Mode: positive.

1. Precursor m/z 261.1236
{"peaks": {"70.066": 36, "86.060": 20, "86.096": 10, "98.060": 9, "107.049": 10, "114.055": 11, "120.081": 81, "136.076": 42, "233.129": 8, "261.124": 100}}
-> Composition C14H17N2O3+; not identified further. Class: Carboxylic acids and derivatives. (p = 1.00). RT 0.7 min.
Peak assignments: m/z 261.124 precursor | m/z 233.129 C13H17N2O2+ (CO lost) | m/z 136.076 C8H10NO+ | m/z 120.081 C8H10N+ | m/z 114.055 C5H8NO2+ | m/z 107.049 C7H7O+ | m/z 98.060 C5H8NO+ | m/z 86.096 C5H12N+ | m/z 86.060 C4H8NO+ | m/z 70.066 C4H8N+

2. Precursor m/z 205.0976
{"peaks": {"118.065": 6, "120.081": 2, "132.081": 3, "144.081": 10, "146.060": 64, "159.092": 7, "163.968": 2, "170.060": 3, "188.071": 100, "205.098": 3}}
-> Neutral formula C11H12N2O2 ([M+H]+); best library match Tryptophan, SMILES NC(Cc1c[nH]c2ccccc12)C(=O)O. Alternative with the same formula: O=C(O)CNCc1c[nH]c2ccccc12. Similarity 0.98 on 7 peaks. RT 0.7 min.
Peak assignments: m/z 205.098 precursor | m/z 188.071 C11H10NO2+ (NH3 lost) | m/z 170.060 C11H8NO+ (H2O + NH3 lost) | m/z 159.092 C10H11N2+ (CH2O2 lost) | m/z 146.060 C9H8NO+ (C2H5NO lost) | m/z 144.081 C10H10N+ (CH3NO2 lost) | m/z 132.081 C9H10N+ (C2H3NO2 lost) | m/z 118.065 C8H8N+ (C3H5NO2 lost)

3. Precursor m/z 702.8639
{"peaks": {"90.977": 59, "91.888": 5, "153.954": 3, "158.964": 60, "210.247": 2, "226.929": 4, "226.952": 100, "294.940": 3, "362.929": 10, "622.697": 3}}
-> No confident match or formula. RT 1.1 min.

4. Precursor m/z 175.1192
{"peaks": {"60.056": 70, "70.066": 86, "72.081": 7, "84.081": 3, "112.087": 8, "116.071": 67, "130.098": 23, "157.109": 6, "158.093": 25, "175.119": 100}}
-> [M+H]+, C6H14N4O2, N=C(N)NCCCC(N)C(=O)O, Arginine [level 2]. Class: Organic acids and derivatives / Carboxylic acids and derivatives. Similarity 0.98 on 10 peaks. RT 1.1 min.
Peak assignments: m/z 175.119 precursor | m/z 158.093 C6H12N3O2+ (NH3 lost) | m/z 157.109 C6H13N4O+ (H2O lost) | m/z 130.098 C5H12N3O+ (CH3NO lost) | m/z 116.071 C5H10NO2+ (CH5N3 lost) | m/z 112.087 C5H10N3+ (CH5NO2 lost) | m/z 72.081 C4H10N+ | m/z 70.066 C4H8N+

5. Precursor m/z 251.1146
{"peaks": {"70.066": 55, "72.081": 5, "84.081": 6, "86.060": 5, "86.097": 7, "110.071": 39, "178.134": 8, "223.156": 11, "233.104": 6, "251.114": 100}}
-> Composition C11H15N4O3+; not identified further. Class: Carboxylic acids and derivatives. (p = 0.97). RT 1.1 min.
Peak assignments: m/z 251.114 precursor | m/z 233.104 C11H13N4O2+ (H2O lost) | m/z 110.071 C5H8N3+ | m/z 86.097 C5H12N+ | m/z 86.060 C4H8NO+ | m/z 84.081 C5H10N+ | m/z 72.081 C4H10N+ | m/z 70.066 C4H8N+

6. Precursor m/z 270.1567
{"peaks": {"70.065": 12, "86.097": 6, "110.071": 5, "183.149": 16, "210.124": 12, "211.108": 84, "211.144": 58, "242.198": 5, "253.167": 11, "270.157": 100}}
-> C11H20N5O3+; most likely C11H19N5O3 as [M+H]+. No structure assigned. Class: Carboxylic acids and derivatives. (p = 0.96). RT 1.1 min.
Peak assignments: m/z 270.157 precursor | m/z 211.108 C10H15N2O3+ (CH5N3 lost) | m/z 210.124 C10H16N3O2+ (CH4N2O lost) | m/z 183.149 C10H19N2O+ (CHN3O2 lost) | m/z 110.071 C5H8N3+ | m/z 86.097 C5H12N+ | m/z 70.065 C4H8N+
Structure candidates for C11H19N5O3 [M+H]+, most likely first: N=C(N)NCCCC1NC(=O)C2CC(O)CN2C1=O (in silico) 17% | other 83%

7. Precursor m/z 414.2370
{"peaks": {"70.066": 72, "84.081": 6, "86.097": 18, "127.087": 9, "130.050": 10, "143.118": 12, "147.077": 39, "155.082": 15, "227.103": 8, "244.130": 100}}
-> C18H32N5O6+; most likely C18H31N5O6 as [M+H]+. No structure assigned. (p = 0.99). RT 1.2 min.
Peak assignments: m/z 244.130 C10H18N3O4+ | m/z 227.103 C10H15N2O4+ | m/z 155.082 C7H11N2O2+ | m/z 147.077 C5H11N2O3+ | m/z 143.118 C7H15N2O+ | m/z 130.050 C5H8NO3+ | m/z 127.087 C6H11N2O+ | m/z 86.097 C5H12N+ | m/z 84.081 C5H10N+ | m/z 70.066 C4H8N+
Structure candidates for C18H31N5O6 [M+H]+, most likely first: CC(C)CC(NC(=O)CN)C(=O)N1CCCC1C(=O)NC(CCC(N)=O)C(=O)O (in silico) 6% | CCC(C)C(NC(=O)CN)C(=O)N1CCCC1C(=O)NC(CCC(N)=O)C(=O)O (in silico) 5% | other 89%

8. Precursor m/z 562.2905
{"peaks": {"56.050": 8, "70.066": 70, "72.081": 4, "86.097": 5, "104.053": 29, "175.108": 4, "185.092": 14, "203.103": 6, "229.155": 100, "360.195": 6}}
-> C24H44N5O8S+; most likely C24H43N5O8S as [M+H]+. No structure assigned. (p = 0.96). RT 1.2 min.
Peak assignments: m/z 360.195 C16H30N3O4S+ | m/z 229.155 C11H21N2O3+ | m/z 203.103 C8H15N2O4+ | m/z 185.092 C8H13N2O3+ | m/z 175.108 C7H15N2O3+ | m/z 104.053 C4H10NS+ | m/z 86.097 C5H12N+ | m/z 70.066 C4H8N+ | m/z 56.050 C3H6N+
Structure candidates for C24H43N5O8S [M+H]+, most likely first: CSCCC(NC(=O)C(NC(=O)C(N)C(C)O)C(C)O)C(=O)N1CCCC1C(=O)NC(CC(C)C)C(=O)O (in silico) 7% | CCC(C)C(NC(=O)C1CCCN1C(=O)C(CCSC)NC(=O)C(NC(=O)C(N)C(C)O)C(C)O)C(=O)O (in silico) 5% | other 88%

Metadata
Source given for the study: 818|Bacteroides thetaiotaomicron
Instrument: Q Exactive
Study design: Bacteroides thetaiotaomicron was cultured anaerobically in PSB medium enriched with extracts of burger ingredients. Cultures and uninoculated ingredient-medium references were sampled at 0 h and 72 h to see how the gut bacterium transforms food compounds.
Treatment: Buns extract
Time: 0 h
Medium: PSB
Extract: C18 SPE, methanol-water (1:1)
Method: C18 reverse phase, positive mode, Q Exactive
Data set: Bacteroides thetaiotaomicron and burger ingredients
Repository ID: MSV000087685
